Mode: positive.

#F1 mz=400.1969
<190.1591, 551> <C13H20N+>
<213.1278, 158> <C15H17O+>
<217.1225, 197> <C14H17O2+>
<227.1080, 167>
<231.1021, 150>
<231.1382, 194> <C15H19O2+>
<241.1227, 228> <C16H17O2+>
<245.1173, 207>
<259.1325, 323> <C16H19O3+>
<273.1121, 182> <C16H17O4+>
<273.1481, 253> <C17H21O3+>
<277.1429, 166> <C16H21O4+>
<287.1273, 358> <C17H19O4+>
<291.1223, 195> <C16H19O5+>
<291.1585, 169> <C17H23O4+>
<301.1432, 378> <C18H21O4+ loss of CH9NO4>
<301.1796, 192>
<305.1380, 397> <C17H21O5+ loss of C2H9NO3>
<315.1225, 194> <C18H19O5+ loss of CH11NO3>
<319.1168, 160>
<319.1537, 630> <C18H23O5+ loss of CH7NO3>
<319.1902, 227>
<323.1485, 210> <C17H23O6+ loss of C2H7NO2>
<329.1378, 227> <C19H21O5+ loss of H9NO3>
<329.1747, 188>
<333.1330, 345> <C18H21O6+ loss of CH9NO2>
<337.1274, 211>
<337.1643, 392> <C18H25O6+ loss of CH5NO2>
<347.1482, 573> <C19H23O6+ loss of 2 H2O + NH3>
<347.1855, 326>
<351.1438, 344> <C18H23O7+ loss of CH7NO>
<365.1213, 230>
<365.1591, 999> <C19H25O7+ loss of H2O + NH3>
<365.1970, 298>
<383.1310, 169>
<383.1694, 466> <C19H27O8+ loss of NH3>
What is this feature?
Composition C19H30NO8+; not identified further. RT 5.8 min.

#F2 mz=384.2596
<89.0598, 110> <C4H9O2+>
<97.0649, 54> <C6H9O+>
<129.0911, 999> <C7H13O2+>
<133.0860, 123> <C6H13O3+>
<141.0911, 166> <C8H13O2+>
<239.1488, 56> <C10H23O6+>
<303.1588, 51>
<331.1539, 50>
<349.1272, 48>
<349.1648, 78>
<367.1752, 45>
What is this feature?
Ion C17H38NO8+, likely [M+NH4]+ of C17H34O8; structure open. RT 5.9 min.

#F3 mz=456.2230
<241.1236, 295>
<273.1120, 299>
<287.1283, 340>
<297.1124, 300>
<297.1487, 380> <C19H21O3+>
<301.1436, 370>
<315.1229, 398>
<315.1596, 384> <C19H23O4+>
<325.1434, 345> <C20H21O4+>
<329.1385, 379> <C19H21O5+>
<329.1754, 315> <C20H25O4+>
<333.1336, 305>
<343.1175, 335> <C19H19O6+>
<343.1545, 531> <C20H23O5+>
<347.1492, 336> <C19H23O6+>
<357.1330, 297> <C20H21O6+ loss of C2H13NO3>
<357.1701, 483> <C21H25O5+ loss of CH9NO4>
<361.1280, 503> <C19H21O7+ loss of C3H13NO2>
<361.1653, 422> <C20H25O6+ loss of C2H9NO3>
<371.1497, 346> <C21H23O6+ loss of CH11NO3>
<375.1436, 490> <C20H23O7+ loss of C2H11NO2>
<375.1817, 541>
<379.1350, 313>
<385.1644, 437> <C22H25O6+ loss of H9NO3>
<389.1217, 377>
<389.1611, 402>
<393.1492, 425>
<393.2004, 300>
<403.1358, 332>
<403.1761, 789> <C22H27O7+ loss of 2 H2O + NH3>
<407.1334, 345>
<407.1805, 328>
<421.1467, 784>
<421.1868, 999> <C22H29O8+ loss of H2O + NH3>
<439.1570, 389>
<439.2004, 333>
Identity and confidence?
Composition C22H34NO9+; not identified further. RT 5.9 min.

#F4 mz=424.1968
<119.0859, 138> <C9H11+>
<161.0966, 131> <C11H13O+>
<227.1071, 133> <C15H15O2+>
<229.1224, 121> <C15H17O2+>
<237.1283, 118>
<241.1232, 152> <C16H17O2+>
<243.1383, 121> <C16H19O2+>
<255.1382, 167> <C17H19O2+>
<269.1179, 170>
<269.1538, 170> <C18H21O2+>
<283.1333, 248> <C18H19O3+>
<285.1488, 121> <C18H21O3+>
<287.1278, 127> <C17H19O4+>
<297.1490, 272> <C19H21O3+>
<299.1648, 143> <C19H23O3+>
<301.1436, 212> <C18H21O4+>
<311.1278, 243> <C19H19O4+>
<311.1643, 119> <C20H23O3+>
<315.1228, 133> <C18H19O5+>
<315.1592, 288> <C19H23O4+>
<325.1435, 299> <C20H21O4+ loss of CH9NO4>
<325.1804, 183>
<329.1385, 286> <C19H21O5+ loss of C2H9NO3>
<343.1544, 554> <C20H23O5+ loss of CH7NO3>
<343.1915, 225>
<347.1500, 217> <C19H23O6+ loss of C2H7NO2>
<353.1751, 133>
<357.1337, 193> <C20H21O6+ loss of CH9NO2>
<361.1649, 515> <C20H25O6+ loss of CH5NO2>
<371.1490, 412> <C21H23O6+ loss of 2 H2O + NH3>
<371.1869, 287>
<375.1447, 186> <C20H23O7+ loss of CH7NO>
<389.1599, 999> <C21H25O7+ loss of H2O + NH3>
<389.1984, 325>
<407.1698, 869> <C21H27O8+ loss of NH3>
<424.1966, 215> <C21H30NO8+ precursor>
What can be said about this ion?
Ion C21H30NO8+, likely [M+NH4]+ of C21H26O8; structure open. RT 6.0 min.

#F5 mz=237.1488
<81.0701, 25> <C6H9+>
<83.0494, 22> <C5H7O+>
<93.0700, 39> <C7H9+>
<95.0493, 22> <C6H7O+>
<99.0442, 38> <C5H7O2+>
<105.0701, 21> <C8H9+>
<107.0856, 34> <C8H11+>
<109.0649, 45> <C7H9O+>
<117.0700, 25> <C9H9+>
<119.0857, 36> <C9H11+>
<121.0649, 57> <C8H9O+>
<121.1014, 26> <C9H13+>
<131.0857, 51> <C10H11+>
<133.1013, 33> <C10H13+>
<135.0806, 61> <C9H11O+>
<135.1170, 26> <C10H15+>
<137.0598, 56> <C8H9O2+>
<139.0755, 36> <C8H11O2+ loss of C6H10O>
<144.0936, 23>
<149.0964, 29> <C10H13O+ loss of C4H8O2>
<151.0756, 27> <C9H11O2+ loss of C5H10O>
<159.1171, 285> <C12H15+ loss of C2H6O3>
<161.0963, 28> <C11H13O+ loss of C3H8O2>
<163.0756, 90> <C10H11O2+ loss of C4H10O>
<163.1118, 20> <C11H15O+ loss of C3H6O2>
<173.1328, 32> <C13H17+ loss of CH2O2 + H2O>
<177.0914, 37> <C11H13O2+ loss of C3H8O>
<177.1276, 97> <C12H17O+ loss of C2H4O2>
<181.0861, 147> <C10H13O3+ loss of C4H8>
<191.1067, 24> <C12H15O2+ loss of C2H6O>
<191.1431, 21> <C13H19O+ loss of CH2O2>
<201.1274, 20> <C14H17O+ loss of 2 H2O>
<205.1224, 27> <C13H17O2+ loss of CH4O>
<219.1032, 23>
<219.1381, 112> <C14H19O2+ loss of H2O>
<237.1488, 999> <C14H21O3+ precursor>
Annotation?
Ion C14H21O3+, likely [M+H]+ of C14H20O3; structure open. RT 6.0 min.

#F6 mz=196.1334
<150.0916, 104> <C9H12NO+ loss of C2H6O>
<178.1228, 999> <C11H16NO+ loss of H2O>
<196.1334, 769> <C11H18NO2+ precursor>
Which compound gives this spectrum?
Composition C11H18NO2+; not identified further. RT 6.1 min.

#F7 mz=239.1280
<83.0493, 151> <C5H7O+>
<85.0286, 533> <C4H5O2+>
<93.0700, 349> <C7H9+>
<95.0856, 389> <C7H11+>
<97.0649, 301> <C6H9O+>
<105.0700, 207> <C8H9+>
<107.0856, 556> <C8H11+>
<109.0650, 231> <C7H9O+>
<109.1013, 240> <C8H13+>
<119.0857, 278> <C9H11+>
<121.0649, 243> <C8H9O+>
<123.0806, 191> <C8H11O+>
<125.0963, 670> <C8H13O+>
<133.1012, 386> <C10H13+>
<135.0805, 211> <C9H11O+>
<137.0601, 180> <C8H9O2+>
<137.0963, 692> <C9H13O+>
<139.0755, 335> <C8H11O2+>
<147.0806, 183> <C10H11O+ loss of C3H8O3>
<147.1170, 147> <C11H15+ loss of C2H4O4>
<151.0757, 171> <C9H11O2+ loss of C4H8O2>
<151.1120, 223> <C10H15O+ loss of C3H4O3>
<153.0911, 212> <C9H13O2+ loss of C4H6O2>
<161.0963, 581> <C11H13O+ loss of C2H6O3>
<163.0755, 312> <C10H11O2+ loss of C3H8O2>
<165.0914, 263> <C10H13O2+ loss of C3H6O2>
<175.1121, 289> <C12H15O+ loss of CH2O2 + H2O>
<179.0710, 207> <C10H11O3+ loss of C3H8O>
<179.1068, 829> <C11H15O2+ loss of C2H4O2>
<181.0860, 172> <C10H13O3+ loss of C3H6O>
<193.1227, 447> <C12H17O2+ loss of CH2O2>
<197.1172, 255> <C11H17O3+ loss of C2H2O>
<203.1066, 352> <C13H15O2+ loss of 2 H2O>
<207.1017, 294> <C12H15O3+ loss of CH4O>
<221.1175, 999> <C13H17O3+ loss of H2O>
<239.1274, 951> <C13H19O4+ precursor>
Annotation?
Ion C13H19O4+, likely [M+H]+ of C13H18O4; structure open. RT 6.1 min.

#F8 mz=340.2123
<89.0599, 263>
<91.0543, 76> <C7H7+>
<99.0442, 310> <C5H7O2+>
<105.0701, 80> <C8H9+>
<119.0856, 79> <C9H11+>
<129.0911, 281> <C7H13O2+>
<133.0861, 168>
<141.0912, 999> <C8H13O2+>
<145.1014, 98> <C11H13+>
<157.1014, 83> <C12H13+>
<159.1171, 93> <C12H15+>
<171.1170, 92> <C13H15+>
<173.1328, 81> <C13H17+>
<195.1229, 163> <C8H19O5+>
<199.1122, 154>
<201.1275, 80>
<203.1070, 80>
<217.1227, 173>
<231.1381, 152> <C15H19O2+>
<245.1178, 152> <C15H17O3+ loss of C3H13NO2>
<259.1335, 215> <C16H19O3+ loss of C2H11NO2>
<259.1692, 80> <C17H23O2+ loss of CH7NO3>
<261.1489, 78> <C16H21O3+ loss of C2H9NO2>
<263.1284, 108> <C15H19O4+ loss of C3H11NO>
<273.1127, 89>
<277.1441, 259> <C16H21O4+ loss of C2H9NO>
<287.1286, 147>
<287.1648, 138> <C18H23O3+ loss of 2 H2O + NH3>
<291.1239, 88>
<291.1806, 134>
<304.1917, 108> <C18H26NO3+ loss of 2 H2O>
<305.1391, 757>
<305.1750, 196> <C18H25O4+ loss of H2O + NH3>
<322.2014, 212> <C18H28NO4+ loss of H2O>
<323.1495, 568>
<323.1854, 95> <C18H27O5+ loss of NH3>
Best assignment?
Composition C18H30NO5+; not identified further. RT 6.1 min.

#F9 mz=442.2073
<101.0598, 619> <C5H9O2+>
<104.1070, 217>
<109.0649, 217> <C7H9O+>
<215.1071, 206> <C14H15O2+>
<229.1227, 217> <C15H17O2+>
<241.1234, 241> <C16H17O2+>
<255.1382, 233>
<259.1331, 220> <C16H19O3+>
<269.1174, 224>
<283.1337, 259> <C18H19O3+>
<287.1276, 319>
<301.1437, 411> <C18H21O4+>
<305.1389, 205> <C17H21O5+>
<311.1276, 245> <C19H19O4+>
<315.1227, 247> <C18H19O5+>
<315.1594, 283> <C19H23O4+>
<319.1547, 260> <C18H23O5+>
<329.1387, 522> <C19H21O5+>
<333.1335, 214> <C18H21O6+>
<343.1543, 366> <C20H23O5+ loss of CH9NO4>
<343.1912, 234>
<347.1125, 209> <C18H19O7+ loss of C3H13NO2>
<347.1496, 532> <C19H23O6+ loss of C2H9NO3>
<357.1335, 288> <C20H21O6+ loss of CH11NO3>
<361.1271, 216>
<361.1648, 577> <C20H25O6+ loss of CH7NO3>
<365.1602, 308> <C19H25O7+ loss of C2H7NO2>
<371.1465, 214>
<375.1442, 474> <C20H23O7+ loss of CH9NO2>
<379.1758, 463> <C20H27O7+ loss of CH5NO2>
<389.1591, 551> <C21H25O7+ loss of 2 H2O + NH3>
<389.1976, 309>
<393.1576, 446>
<407.1700, 999> <C21H27O8+ loss of H2O + NH3>
<410.2259, 490>
<425.1858, 460>
Best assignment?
Composition C21H32NO9+; not identified further. RT 6.1 min.

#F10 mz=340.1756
<81.0702, 79> <C6H9+>
<99.0442, 319> <C5H7O2+>
<117.0548, 78> <C5H9O3+>
<117.0912, 105> <C6H13O2+>
<119.0857, 78> <C9H11+>
<129.0911, 599> <C7H13O2+>
<141.0911, 129> <C8H13O2+>
<157.1015, 123> <C12H13+>
<159.1170, 139> <C12H15+>
<171.1168, 120> <C13H15+>
<173.1328, 115> <C13H17+>
<175.1118, 81> <C12H15O+>
<199.1120, 312> <C14H15O+>
<201.1274, 141> <C14H17O+>
<203.1069, 106> <C13H15O2+>
<207.1017, 186> <C12H15O3+>
<217.1226, 327> <C14H17O2+>
<227.1071, 115> <C15H15O2+>
<231.1026, 84> <C14H15O3+>
<231.1381, 216> <C15H19O2+>
<241.1227, 100> <C16H17O2+ loss of CH9NO4>
<245.1176, 276> <C15H17O3+ loss of C2H9NO3>
<255.1018, 109> <C16H15O3+ loss of CH11NO3>
<259.1331, 343> <C16H19O3+ loss of CH7NO3>
<259.1690, 121>
<263.1282, 127> <C15H19O4+ loss of C2H7NO2>
<273.1124, 177> <C16H17O4+ loss of CH9NO2>
<277.1437, 372> <C16H21O4+ loss of CH5NO2>
<287.1279, 229> <C17H19O4+ loss of 2 H2O + NH3>
<287.1642, 194>
<291.1229, 154> <C16H19O5+ loss of CH7NO>
<305.1385, 999> <C17H21O5+ loss of H2O + NH3>
<305.1745, 278>
<323.1491, 683> <C17H23O6+ loss of NH3>
<323.1856, 190>
<340.1762, 140> <C17H26NO6+ precursor>
Identity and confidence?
Ion C17H26NO6+, likely [M+NH4]+ of C17H22O6; structure open. RT 6.1 min.

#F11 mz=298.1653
<121.0649, 41> <C8H9O+>
<135.0806, 69> <C9H11O+>
<151.0756, 153> <C9H11O2+>
<189.1275, 59> <C13H17O+>
<217.1227, 382> <C14H17O2+ loss of CH7NO3>
<224.0920, 58> <C11H14NO4+ loss of C4H10O>
<235.1332, 209> <C14H19O3+ loss of CH5NO2>
<263.1282, 579> <C15H19O4+ loss of H2O + NH3>
<281.1387, 999> <C15H21O5+ loss of NH3>
What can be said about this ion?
Ion C15H24NO5+, likely [M+NH4]+ of C15H20O5; structure open. RT 6.2 min.

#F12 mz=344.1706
<107.0855, 129> <C8H11+>
<121.1012, 120> <C9H13+>
<129.0548, 162> <C6H9O3+>
<155.0704, 132> <C8H11O3+>
<161.0961, 173> <C11H13O+>
<171.0804, 143> <C12H11O+>
<175.0755, 140> <C11H11O2+>
<189.0912, 303> <C12H13O2+>
<199.0757, 193> <C13H11O2+>
<203.1067, 182> <C13H15O2+>
<205.0860, 126>
<207.1019, 210> <C12H15O3+>
<217.0863, 515> <C13H13O3+>
<221.1174, 200> <C13H17O3+>
<225.1119, 124> <C12H17O4+>
<231.1020, 298> <C14H15O3+>
<235.0968, 397> <C13H15O4+>
<235.1326, 118> <C14H19O3+>
<237.1125, 162> <C13H17O4+>
<245.0810, 366> <C14H13O4+ loss of C2H13NO3>
<249.1124, 517> <C14H17O4+ loss of C2H9NO3>
<253.1072, 227> <C13H17O5+ loss of C3H9NO2>
<259.0963, 140> <C15H15O4+ loss of CH11NO3>
<263.0918, 158> <C14H15O5+ loss of C2H11NO2>
<263.1281, 236> <C15H19O4+ loss of CH7NO3>
<267.1230, 539> <C14H19O5+ loss of C2H7NO2>
<277.1075, 428> <C15H17O5+ loss of CH9NO2>
<281.1387, 369> <C15H21O5+ loss of CH5NO2>
<291.1230, 230> <C16H19O5+ loss of 2 H2O + NH3>
<291.1588, 164>
<295.1182, 965> <C15H19O6+ loss of CH7NO>
<299.1495, 140> <C15H23O6+ loss of CH3NO>
<309.1332, 669> <C16H21O6+ loss of H2O + NH3>
<309.1699, 251>
<313.1276, 137> <C15H21O7+ loss of CH5N>
<327.1442, 999> <C16H23O7+ loss of NH3>
Which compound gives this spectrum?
Ion C16H26NO7+, likely [M+NH4]+ of C16H22O7; structure open. RT 6.2 min.

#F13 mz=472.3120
<89.0599, 210> <C4H9O2+>
<97.0649, 60> <C6H9O+>
<129.0911, 999> <C7H13O2+>
<133.0860, 169> <C6H13O3+>
<141.0912, 248> <C8H13O2+>
<155.1067, 54> <C9H15O2+>
<327.1990, 65>
<359.1495, 47>
<377.1610, 46>
<391.1783, 43>
<405.1548, 58>
<419.1668, 53>
<437.1834, 78>
<440.1572, 62>
What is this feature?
Ion C21H46NO10+, likely [M+NH4]+ of C21H42O10; structure open. RT 6.2 min.

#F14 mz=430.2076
<89.0599, 286> <C4H9O2+>
<107.0858, 208> <C8H11+>
<109.0650, 186> <C7H9O+>
<117.0547, 999> <C5H9O3+>
<173.0963, 205> <C12H13O+>
<203.1070, 192> <C13H15O2+>
<215.1071, 224> <C14H15O2+>
<219.1021, 199> <C13H15O3+>
<229.1226, 272> <C15H17O2+>
<247.1329, 191> <C15H19O3+>
<257.1180, 253>
<261.1123, 197>
<271.1334, 201> <C17H19O3+>
<275.1280, 287>
<285.1125, 206> <C17H17O4+>
<289.1436, 265> <C17H21O4+>
<299.1281, 252> <C18H19O4+>
<303.1234, 283> <C17H19O5+>
<307.1541, 191> <C17H23O5+>
<317.1384, 434> <C18H21O5+>
<321.1338, 242> <C17H21O6+>
<331.1175, 205> <C18H19O6+ loss of C2H13NO3>
<331.1543, 226> <C19H23O5+ loss of CH9NO4>
<335.1118, 197>
<335.1492, 585> <C18H23O6+ loss of C2H9NO3>
<345.1335, 263> <C19H21O6+ loss of CH11NO3>
<349.1280, 209> <C18H21O7+ loss of C2H11NO2>
<349.1651, 428> <C19H25O6+ loss of CH7NO3>
<353.1594, 323> <C18H25O7+ loss of C2H7NO2>
<363.1439, 476> <C19H23O7+ loss of CH9NO2>
<367.1788, 307>
<377.1593, 565> <C20H25O7+ loss of 2 H2O + NH3>
<381.1574, 448>
<395.1303, 193>
<395.1707, 748> <C20H27O8+ loss of H2O + NH3>
<413.1844, 258>
What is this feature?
Ion C20H32NO9+, likely [M+NH4]+ of C20H28O9; structure open. RT 6.2 min.

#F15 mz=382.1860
<115.0755, 176> <C6H11O2+>
<123.0806, 151> <C8H11O+>
<151.0756, 430> <C9H11O2+>
<171.1169, 137> <C13H15+>
<173.0963, 129> <C12H13O+>
<199.1120, 142> <C14H15O+>
<203.1069, 169> <C13H15O2+>
<213.1277, 143> <C15H17O+>
<217.1227, 127> <C14H17O2+>
<227.1077, 136>
<241.1229, 226> <C16H17O2+>
<243.1384, 140> <C16H19O2+>
<245.1173, 156> <C15H17O3+>
<255.1385, 195> <C17H19O2+>
<259.1333, 206> <C16H19O3+>
<269.1182, 191> <C17H17O3+>
<273.1494, 233> <C17H21O3+>
<283.1339, 217> <C18H19O3+ loss of CH9NO4>
<283.1699, 171>
<287.1288, 292> <C17H19O4+ loss of C2H9NO3>
<287.1645, 135> <C18H23O3+ loss of CH5NO4>
<301.1443, 491> <C18H21O4+ loss of CH7NO3>
<301.1808, 264>
<305.1395, 279> <C17H21O5+ loss of C2H7NO2>
<311.1655, 144>
<315.1238, 218> <C18H19O5+ loss of CH9NO2>
<319.1548, 527> <C18H23O5+ loss of CH5NO2>
<319.1916, 187>
<329.1391, 463> <C19H21O5+ loss of 2 H2O + NH3>
<329.1761, 347>
<333.1346, 249>
<347.1500, 988> <C19H23O6+ loss of H2O + NH3>
<347.1870, 636>
<365.1606, 999> <C19H25O7+ loss of NH3>
<365.1985, 275>
<382.1881, 180> <C19H28NO7+ precursor>
Identity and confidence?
Ion C19H28NO7+, likely [M+NH4]+ of C19H24O7; structure open. RT 6.3 min.

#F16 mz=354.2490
<89.0599, 628> <C4H9O2+>
<99.0442, 92> <C5H7O2+>
<101.0598, 977> <C5H9O2+>
<117.0547, 293> <C5H9O3+>
<125.0963, 50> <C8H13O+>
<131.0705, 67> <C6H11O3+>
<133.0861, 216> <C6H13O3+>
<169.1225, 999> <C10H17O2+>
<177.1124, 279> <C8H17O4+>
<195.1229, 100> <C8H19O5+>
<231.1383, 53>
<245.1540, 56>
<255.1386, 41>
<259.1331, 54>
<273.1487, 110>
<277.1438, 50>
<291.1230, 78>
<291.1593, 124>
<301.1437, 94>
<319.1177, 47>
<319.1542, 247>
<319.2152, 71>
<337.1276, 61>
<337.1650, 232>
Annotation?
Ion C16H36NO7+, likely [M+NH4]+ of C16H32O7; structure open. RT 6.3 min.

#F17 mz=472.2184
<89.0599, 232> <C4H9O2+>
<99.0441, 85> <C5H7O2+>
<109.0651, 44> <C7H9O+>
<133.0861, 156> <C6H13O3+>
<155.1068, 999> <C9H15O2+>
<177.1124, 43> <C8H17O4+>
<299.1281, 43>
<313.1441, 48> <C19H21O4+>
<317.1392, 41>
<327.1226, 43> <C19H19O5+>
<331.1549, 50> <C19H23O5+>
<341.1386, 46> <C20H21O5+>
<345.1339, 42> <C19H21O6+>
<359.1493, 75> <C20H23O6+>
<373.1655, 43> <C21H25O6+ loss of CH9NO4>
<377.1616, 66>
<387.1424, 46>
<391.1778, 79>
<405.1554, 79> <C21H25O8+ loss of CH9NO2>
<419.1662, 92>
<423.1691, 51>
<437.1794, 114>
What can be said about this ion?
Ion C22H34NO10+, likely [M+NH4]+ of C22H30O10; structure open. RT 6.3 min.

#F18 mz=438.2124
<107.0857, 133> <C8H11+>
<119.0857, 165> <C9H11+>
<135.0806, 136> <C9H11O+>
<159.0806, 127> <C11H11O+>
<173.0965, 135> <C12H13O+>
<201.0910, 128> <C13H13O2+>
<229.1224, 131> <C15H17O2+>
<255.1383, 180> <C17H19O2+>
<269.1244, 154>
<279.1377, 139> <C19H19O2+>
<283.1331, 154>
<283.1696, 131> <C19H23O2+>
<297.1123, 138>
<297.1486, 204> <C19H21O3+>
<301.1440, 159> <C18H21O4+>
<311.1644, 193> <C20H23O3+>
<315.1600, 182> <C19H23O4+>
<325.1436, 233> <C20H21O4+>
<329.1385, 140> <C19H21O5+>
<329.1753, 190> <C20H25O4+>
<339.1594, 279> <C21H23O4+ loss of CH9NO4>
<343.1549, 298> <C20H23O5+ loss of C2H9NO3>
<357.1700, 435> <C21H25O5+ loss of CH7NO3>
<361.1647, 183> <C20H25O6+ loss of C2H7NO2>
<367.1537, 166> <C22H23O5+ loss of H9NO3>
<371.1518, 171>
<375.1429, 145>
<375.1812, 394> <C21H27O6+ loss of CH5NO2>
<385.1646, 478> <C22H25O6+ loss of 2 H2O + NH3>
<385.2036, 189>
<389.1645, 176>
<403.1372, 163>
<403.1757, 999> <C22H27O7+ loss of H2O + NH3>
<421.1447, 193>
<421.1907, 609>
<438.2165, 203> <C22H32NO8+ precursor>
Best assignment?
Ion C22H32NO8+, likely [M+NH4]+ of C22H28O8; structure open. RT 6.3 min.

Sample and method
Source given for the study: Ocean Environmental Samples
MS platform: Q Exactive
Sample metadata: method: Q Exactive
Project: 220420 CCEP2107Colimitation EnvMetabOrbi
Tags: Ocean
